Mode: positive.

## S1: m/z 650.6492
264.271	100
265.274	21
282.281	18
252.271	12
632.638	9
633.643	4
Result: Head-group and chain ions give ceramide: Cer 18:1;O2/24:0, C42H83NO3, [M+H]+. Observed at 686 s.
Peak formulas, by exact mass: 252.271 = C17H34N+; 264.271 = C18H34N+; 282.281 = C18H36NO+; 632.638 = C42H82NO2+ (loss of H2O)

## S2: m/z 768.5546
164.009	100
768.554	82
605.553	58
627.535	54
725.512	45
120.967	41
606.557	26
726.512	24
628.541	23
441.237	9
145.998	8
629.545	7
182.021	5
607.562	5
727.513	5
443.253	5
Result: [M+Na]+ of PE 36:1, C41H80NO8P. (p = 0.94). Observed at 741 s.
Peak formulas, by exact mass: 145.998 = C2H6NNaO3P+; 164.009 = C2H8NNaO4P+; 441.237 = C21H39NaO6P+; 443.253 = C21H41NaO6P+; 627.535 = C39H72NaO4+; 725.512 = C39H75NaO8P+ (loss of C2H5N); 768.554 = precursor

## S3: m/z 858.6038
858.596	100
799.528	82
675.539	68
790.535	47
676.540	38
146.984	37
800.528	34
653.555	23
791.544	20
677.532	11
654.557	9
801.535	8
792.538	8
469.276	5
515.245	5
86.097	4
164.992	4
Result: [M+Na]+ of PC 40:5, C48H86NO8P. (p = 0.90). Observed at 758 s.
Peak formulas, by exact mass: 86.097 = C5H12N+; 146.984 = C4H4O4P+; 164.992 = C2H7NaO5P+; 790.535 = C43H78NNaO8P+ (loss of C5H8); 799.528 = C45H77NaO8P+ (loss of C3H9N); 800.528 = C44H76NNaO8P+ (loss of C4H10); 858.596 = precursor

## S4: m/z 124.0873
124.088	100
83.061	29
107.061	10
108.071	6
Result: Ion formula C6H10N3+; adduct and structure open. (p = 1.00). Observed at 790 s.
Peak formulas, by exact mass: 83.061 = C4H7N2+ (loss of C2H3N); 107.061 = C6H7N2+ (loss of NH3); 124.088 = precursor

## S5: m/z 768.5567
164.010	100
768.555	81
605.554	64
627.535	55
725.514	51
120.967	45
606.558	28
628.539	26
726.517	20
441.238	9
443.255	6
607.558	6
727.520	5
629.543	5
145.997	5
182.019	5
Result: [M+Na]+ of PE 36:1, C41H80NO8P. (p = 0.94). Observed at 707 s.
Peak formulas, by exact mass: 145.997 = C2H6NNaO3P+; 164.010 = C2H8NNaO4P+; 182.019 = C2H10NNaO5P+; 441.238 = C21H39NaO6P+; 627.535 = C39H72NaO4+; 725.514 = C39H75NaO8P+ (loss of C2H5N); 768.555 = precursor

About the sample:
Source given for the study: food fermentation metagenome
Instrument: maXis
Extract: ethanol
Method: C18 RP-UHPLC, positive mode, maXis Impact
Dataset: GFOP - Food - Plate6 chocolate tea egg
